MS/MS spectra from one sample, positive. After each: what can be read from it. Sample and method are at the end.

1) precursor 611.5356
strong (>30%): 115.0870 [C5H11N2O+]
medium (5-30%): 70.0659 [C4H8N+] 351.3008 [C21H39N2O2+] 116.0710 [C5H10NO2+] 352.2817 333.2903 [C21H37N2O+] 369.3110
weak (<5%): 73.0476 116.0903 355.0707 133.0973 357.3117 285.0101 141.0659 337.2856 159.0766 83.0863 283.2631
Result: C36H71N2O5+; most likely C36H70N2O5 as [M+H]+. No structure assigned. Class: Carboxylic acids and derivatives. Estimated probability 0.98. RT 7.1 min.
Possible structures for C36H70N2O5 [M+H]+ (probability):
- CCCCCCCCCCCCCC(CC(=O)NC(CCCN)C(=O)O)OC(=O)CCCCCCCCCCCC(C)C (in silico), p=8%
- CC(C)CCCCCCCCCCCC(=O)OC(CCCCCCCCCCC(C)C)CC(=O)NC(CCCN)C(=O)O (in silico), p=3%
- none of these, p=89%

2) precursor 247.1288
strong (>30%): 86.0971 [C5H12N+] 201.1027 201.1237 [C9H17N2O3+ loss of CH2O2] 132.1021 [C6H14NO2+]
medium (5-30%): 70.0296 [C3H4NO+] 202.1067 184.0970 [C9H14NO3+ loss of CH5NO2] 229.0816 72.0816 [C4H10N+] 74.0245 [C2H4NO2+] 130.0501 [C5H8NO3+] 158.0603 [C10H8NO+ loss of H11NO4] 118.0866 [C5H12NO2+] 102.0554 [C4H8NO2+] 155.1180 [C8H15N2O+ loss of C2H4O4] 88.0399 [C3H6NO2+] 127.0392 [C6H7O3+] 247.1301 [precursor] 84.0451 [C4H6NO+] 98.9846 144.1022 [C7H14NO2+] 230.1027 [C10H16NO5+ loss of NH3] 202.1270 160.0758 166.0865 [C9H12NO2+ loss of CH7NO3] 114.0552 [C5H8NO2+] 101.0602 [C5H9O2+] 87.1003 148.0602 [C5H10NO4+ loss of C5H9NO]
weak (<5%): 128.0707 [C6H10NO2+] 130.0645 [C9H8N+] 228.1005 80.0501 [C5H6N+] 60.0816 [C3H10N+] 160.0606 [C6H10NO4+ loss of C4H9NO] 156.0807
Result: C10H19N2O5+; most likely C10H18N2O5 as [M+H]+. No structure assigned. Estimated probability 0.96. RT 7.0 min.

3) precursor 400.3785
strong (>30%): 311.2945 [C20H39O2+ loss of C4H11NO] 115.0870
medium (5-30%): 312.2978 70.0659 [C4H8N+] 400.3793 [precursor] 283.2632 [C18H35O2+] 116.0710 [C5H10NO2+] 274.1187
weak (<5%): 332.1242 365.3169 133.0972 84.0814 141.0661 384.3102
Result: Ion formula C24H50NO3+; adduct and structure open. Estimated probability 0.91. RT 7.4 min.

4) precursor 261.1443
strong (>30%): 86.0971 [C5H12N+] 132.1022 [C6H14NO2+]
medium (5-30%): 84.0451 [C4H6NO+] 198.1129 [C10H16NO3+ loss of CH5NO2] 130.0502 [C5H8NO3+] 228.0981 244.1182 [C11H18NO5+ loss of NH3]
weak (<5%): 133.1054 87.1005 261.1467 [precursor] 216.1238 60.0817 229.1015 245.1206 199.1169
Result: Putatively gamma-Glutamylleucine (C11H20N2O5, [M+H]+): CC(C)CC(NC(=O)CCC(N)C(=O)O)C(=O)O Stereochemistry is not determined. Belongs to Carboxylic acids and derivatives. RT 7.3 min.

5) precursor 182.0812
strong (>30%): 136.0758 [C8H10NO+ loss of CH2O2] 165.0548 [C9H9O3+ loss of NH3]
medium (5-30%): 123.0444 [C7H7O2+ loss of C2H5NO] 147.0442 [C9H7O2+ loss of H2O + NH3] 119.0495 [C8H7O+ loss of CH5NO2] 182.0813 [precursor] 180.0885 137.0793
weak (<5%): 166.0594 141.9589 113.9639 72.9379 136.0511 91.0550 [C7H7+ loss of C2H5NO3] 97.9694 124.0479 164.0704
Result: [M+H]+ of Tyrosine (C9H11NO3); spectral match. NC(Cc1ccc(O)cc1)C(=O)O. (Organic acids and derivatives > Carboxylic acids and derivatives). RT 7.4 min.

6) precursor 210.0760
strong (>30%): 210.0760 [precursor] 150.0551 [C8H8NO2+ loss of C2H4O2] 192.0656 [C10H10NO3+ loss of H2O] 70.0660 [C4H8N+]
medium (5-30%): 80.0502 [C5H6N+] 121.0845 120.0811 [C8H10N+ loss of C2H2O4] 146.0602 [C9H8NO+ loss of CH2O2 + H2O] 164.0705 [C9H10NO2+ loss of CH2O2] 87.0447 [C4H7O2+] 208.0960 85.0290 [C4H5O2+] 124.0395 [C6H6NO2+ loss of C4H6O2] 96.0450 [C5H6NO+] 181.0609 94.0658 [C6H8N+] 121.0652 [C8H9O+ loss of C2H3NO3] 166.0862 [C9H12NO2+ loss of CO2] 149.0713
weak (<5%): 164.1068 151.0591 110.0604 [C6H8NO+] 88.0399 [C3H6NO2+] 136.0760 [C8H10NO+ loss of C2H2O3] 208.0600 167.0898 208.1341 131.0341 [C5H7O4+ loss of C5H5N] 164.0823 194.0816 192.1018 191.0806 84.9606 168.0659 [C8H10NO3+ loss of C2H2O] 126.0551 [C6H8NO2+ loss of C4H4O2] 133.0321
Result: Ion formula C10H12NO4+; adduct and structure open. Estimated probability 0.98. RT 7.4 min.

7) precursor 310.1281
strong (>30%): 165.0548 [C9H9O3+] 136.0758 [C8H10NO+] 182.0814 [C9H12NO3+] 292.1202 264.1233 [C14H18NO4+ loss of CH2O2] 120.0810 [C8H10N+] 308.1036
medium (5-30%): 192.0212 166.0864 [C9H12NO2+] 130.0500 [C5H8NO3+] 84.0451 [C4H6NO+] 97.0290 [C5H5O2+] 132.0810 [C9H10N+] 226.0709 [C10H12NO5+ loss of C5H8O] 274.0915 248.0912 202.0868 [C12H12NO2+] 246.1159 148.0430 294.0969 143.0578 127.0391 [C6H7O3+] 178.0864 [C10H12NO2+] 293.1220 244.0975 [C14H14NO3+ loss of CH6O3] 160.0606 [C6H10NO4+] 148.0607 [C5H10NO4+] 161.0686 190.0538 265.1259 123.0440 [C7H7O2+] 147.0446 [C9H7O2+] 85.0290 [C4H5O2+] 181.0764 119.0492 [C8H7O+] 142.0500 [C6H8NO3+]
Result: C15H20NO6+; most likely C15H19NO6 as [M+H]+. No structure assigned. Class: Carboxylic acids and derivatives. Estimated probability 0.79. RT 7.0 min.
Possible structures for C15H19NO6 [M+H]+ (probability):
- O=C(O)CCCCC(=O)NC(Cc1ccc(O)cc1)C(=O)O (in silico), p=6%
- CC(CC(=O)O)CC(=O)NC(Cc1ccc(O)cc1)C(=O)O (in silico), p=4%
- none of these, p=90%

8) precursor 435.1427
strong (>30%): 366.0851 [C16H17ClN3O5+ loss of C4H7N] 308.0797 [C14H15ClN3O3+] 263.0582 [C13H12ClN2O2+]
medium (5-30%): 208.0163 [C10H7ClNO2+] 84.0815 [C5H10N+] 367.0885 70.0659 [C4H8N+ pyrrolinium (proline/pyrrolidine immonium)] 185.0983 368.0823 309.0867 310.0768 207.0322 [C10H8ClN2O+] 279.0523 336.0741
weak (<5%): 264.0612 435.1407 [precursor] 392.1648 333.0909 361.1426 [C18H22ClN4O2+ loss of C2H2O3] 102.0553 [C4H8NO2+] 76.0400 160.0604 210.0131 320.0798 [C15H15ClN3O3+] 265.0555 86.0971 417.1315 209.0193
Result: Level 2: C20H23ClN4O5 | [M+H]+ | Cn1cc(C2=NC(C)(C(=O)NC(C(=O)O)C3CCCN3)CO2)c2c(O)cc(Cl)cc21. Belongs to Carboxylic acids and derivatives. RT 7.4 min.

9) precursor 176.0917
strong (>30%): 130.0865 [C6H12NO2+ loss of CH2O2] 176.0919 [precursor] 112.0761 [C6H10NO+ loss of CH2O2 + H2O] 158.0813 [C7H12NO3+ loss of H2O]
medium (5-30%): 84.0451 [C4H6NO+ loss of C3H8O3] 130.0502 [C5H8NO3+ loss of C2H6O] 87.0447 131.0899
weak (<5%): 131.0340 [C5H7O4+ loss of C2H7N] 85.0291 [C4H5O2+ loss of C3H9NO2] 113.0794 130.1230 159.0846 132.0657
Result: Level 2: C7H13NO4 | [M+H]+ | CCNC(CCC(=O)O)C(=O)O. RT 7.3 min.

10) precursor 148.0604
strong (>30%): 84.0451 [C4H6NO+ loss of CH2O2 + H2O] 123.9646 130.0501 [C5H8NO3+ loss of H2O] 102.0555 [C4H8NO2+ loss of CH2O2] 105.9542
medium (5-30%): 133.9601 64.9281 148.0605 [precursor]
weak (<5%): 108.0811 85.0484 121.9663
Result: glutamic acid, NC(CCC(=O)O)C(=O)O; C5H9NO4, [M+H]+. No standard was run. Class: Carboxylic acids and derivatives. Estimated probability 0.94. RT 7.0 min.
Possible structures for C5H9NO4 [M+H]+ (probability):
- glutamic acid, NC(CCC(=O)O)C(=O)O, p=94%
- none of these, p=6%

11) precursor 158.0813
strong (>30%): 112.0761 [C6H10NO+ loss of CH2O2] 158.0813 [precursor]
medium (5-30%): 111.0557 139.0502 114.0553 [C5H8NO2+ loss of C2H4O] 144.0934 127.0505 131.0857 84.0815 [C5H10N+ loss of C2H2O3] 113.0348 130.0864 [C6H12NO2+ loss of CO] 95.0245 84.0450 [C4H6NO+ loss of C3H6O2] 70.0659 [C4H8N+ loss of C3H4O3] 113.0793 102.0919 [C5H12NO+ loss of C2O2]
weak (<5%): 88.0764 [C4H10NO+ loss of C3H2O2] 129.0701 119.0861 68.0502 105.0704 112.1123 156.0811 115.0869 116.1073 117.0702 74.0244 69.0707 116.0708
Result: Ion formula C7H12NO3+; adduct and structure open. Class: Carboxylic acids and derivatives. Estimated probability 1.00. RT 7.0 min.

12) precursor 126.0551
strong (>30%): 108.0448 [C6H6NO+ loss of H2O] 126.0552 [precursor]
medium (5-30%): 84.0451 [C4H6NO+ loss of C2H2O] 86.0971 109.0481
weak (<5%): 98.9847 111.0319
Result: C6H8NO2+; most likely C6H7NO2 as [M+H]+. No structure assigned. Estimated probability 0.95. RT 7.3 min.

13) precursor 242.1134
strong (>30%): 210.0875 [C9H12N3O3+ loss of CH4O] 242.1138 [precursor] 214.1188 [C9H16N3O3+ loss of CO]
medium (5-30%): 70.0659 [C4H8N+] 164.0820 [C8H10N3O+ loss of C2H6O3] 211.0907 196.1090 [C9H14N3O2+ loss of CH2O2] 74.0608 [C3H8NO+]
weak (<5%): 96.0450 [C5H6NO+] 141.0659 215.1224 128.0710 195.1495 86.0971 197.1289 198.1128 126.0554 130.0503 155.9743
Result: Ion formula C10H16N3O4+; adduct and structure open. Estimated probability 1.00. RT 7.4 min.

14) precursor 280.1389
strong (>30%): 262.1286 [C11H20NO6+ loss of H2O] 244.1181 [C11H18NO5+ loss of 2 H2O] 216.1232 [C10H18NO4+ loss of CH2O2 + H2O] 150.0585 104.0533 133.0320 84.0451 [C4H6NO+]
medium (5-30%): 118.0866 [C5H12NO2+] 130.0502 [C5H8NO3+] 72.0816 [C4H10N+] 130.0865 [C6H12NO2+] 234.1336 [C10H20NO5+ loss of CH2O2] 198.1125 [C10H16NO3+ loss of CH6O4] 149.0235 [C8H5O3+] 263.1320 245.1217 56.0504 [C3H6N+] 217.1270 127.0393 [C6H7O3+] 216.0688 120.0809 [C8H10N+] 102.0555 [C4H8NO2+] 97.0288 [C5H5O2+] 196.0969 [C10H14NO3+ loss of CH8O4] 168.0654 [C8H10NO3+] 143.0582 262.0745 151.0620 161.0686
weak (<5%): 84.0813 [C5H10N+] 166.0864 [C9H12NO2+] 70.0660 [C4H8N+] 152.0536 246.0975 [C10H16NO6+ loss of CH6O] 61.0115 235.1083
Result: C11H22NO7+; most likely C11H21NO7 as [M+H]+. No structure assigned. Class: Carboxylic acids and derivatives. Estimated probability 0.93. RT 7.4 min.
Possible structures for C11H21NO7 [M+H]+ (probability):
- N-(1-Deoxy-1-fructosyl)valine, CC(C)C(NCC1(O)OC(CO)C(O)C1O)C(=O)O, p=22%
- CC(C)C(NCC(=O)C(O)C(O)C(O)CO)C(=O)O, p=12%
- N-(1-deoxy-fructopyranos-1-yl)-valine betaine, CC(C)C(NCC1(O)OCC(O)C(O)C1O)C(=O)O, p=9%
- CC(C)C(NC(C=O)C(O)C(O)C(O)CO)C(=O)O, p=7%
- none of these, p=50%

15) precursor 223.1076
strong (>30%): 223.1079 [precursor] 136.0759 [C8H10NO+ loss of C3H5NO2] 165.0549 [C9H9O3+ loss of C2H6N2] 123.0556 [C6H7N2O+]
medium (5-30%): 182.0814 [C9H12NO3+ loss of C2H3N] 178.1228 175.0869 [C10H11N2O+ loss of CH4O2] 123.0446 [C7H7O2+] 70.0659 [C4H8N+] 147.0442 [C9H7O2+ loss of C2H8N2O] 119.0495 [C8H7O+] 141.9587 181.0609 [C8H9N2O3+ loss of C3H6] 166.0584 110.0605 [C6H8NO+] 160.1121 137.0795 58.0660 [C3H8N+] 155.9749 176.0913
weak (<5%): 200.9726 158.0602 [C10H8NO+ loss of CH7NO2] 221.0927 178.0863 [C10H12NO2+ loss of CH3NO] 153.9594 206.0812 [C11H12NO3+ loss of NH3] 124.0589 205.0975 [C11H13N2O2+ loss of H2O] 59.0501 177.9564 114.0555 130.0651 203.0847 206.1184 137.9643 120.0811
Result: Ion formula probably C11H15N2O3+. Estimated probability 0.71. RT 7.2 min.

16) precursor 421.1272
strong (>30%): 352.0696 [C15H15ClN3O5+ loss of C4H7N] 294.0641 [C13H13ClN3O3+]
medium (5-30%): 249.0427 [C12H10ClN2O2+] 84.0815 [C5H10N+] 70.0660 [C4H8N+] 208.0162 [C10H7ClNO2+] 353.0731 354.0668 228.1344 [C10H18N3O3+] 265.0371 194.0006 [C9H5ClNO2+] 149.0237 71.0864 296.0615 295.0673 322.0584 57.0708 157.0975 [C7H13N2O2+] 116.0532
weak (<5%): 211.1083 85.1018 347.1269 [C17H20ClN4O2+ loss of C2H2O3] 193.0163 [C9H6ClN2O+] 421.1221 306.0653 [C14H13ClN3O3+] 102.0553 [C4H8NO2+] 162.0769 403.1157 250.0455 160.0609 251.0399 146.0818 86.0973 183.1127 [C9H15N2O2+] 210.0135 277.0368
Result: Level 3: related to the [M+H]+ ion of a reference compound, Cn1cc(C2=NC(C)(C(=O)NC(C(=O)O)C3CCCN3)CO2)c2c(O)cc(Cl)cc21, with -CH2 (-14.0157 Da). 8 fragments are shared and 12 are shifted. That gives C19H21ClN4O5 ([M+H]+). Likely change: one CH2 fewer (demethylated form or lower homolog). The link is tentative. RT 7.1 min.

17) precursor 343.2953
strong (>30%): 240.2323 [C15H30NO+]
medium (5-30%): 241.2357 308.1129 330.0735 280.1179 326.1232
weak (<5%): 182.0815 165.0547 85.0291 136.0759 127.0393
Result: Ion formula C19H39N2O3+; adduct and structure open. Class: Carboxylic acids and derivatives. Estimated probability 1.00. RT 7.0 min.

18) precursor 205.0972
strong (>30%): 188.0708 [C11H10NO2+ loss of NH3] 146.0602 [C9H8NO+ loss of C2H5NO] 158.1178 120.0811 [C8H10N+ loss of C3H3NO2]
medium (5-30%): 189.0742 166.0864 [C9H12NO2+ loss of C2HN] 144.0810 [C10H10N+ loss of CH3NO2] 140.0708 [C7H10NO2+ loss of C4H3N] 159.0920 [C10H11N2+ loss of CH2O2]
weak (<5%): 144.1020 113.9641 203.0820 147.0635 158.0817 159.1210 149.0235 157.0763 88.0400 132.0810 160.0966 84.0451 102.0554 170.0603 136.0622
Result: C11H13N2O2+; most likely C11H12N2O2 as [M+H]+. No structure assigned. Estimated probability 0.90. RT 7.1 min.
Possible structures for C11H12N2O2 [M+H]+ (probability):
- Tryptophan, NC(Cc1c[nH]c2ccccc12)C(=O)O, p=26%
- none of these, p=74%

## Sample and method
Sample origin: Streptomyces nojiriensis
Acquired on: Q Exactive HF
Study design: Culture extracts of Streptomyces nojiriensis JCM 3382 were profiled by LC-MS/MS and GNPS molecular networking to detect secondary metabolites such as nojirimycin, tambromycins, setomimycin and linearmycins. The three runs are replicate extracts of one strain with no comparison groups.
Strain: JCM 3382
Genome: CP071139
Genotype: wild type
Material: culture extract
Project: LC-MS/MS analaysis of Streptomyces nojiriensis JCM 3382 for secondary metabolite screening
Keywords: Streptomyces nojiriensis JCM 3382, antibiotics, nojirimycin, biosynthetic gene cluster, secondary metabolism, comparative genomics
Repository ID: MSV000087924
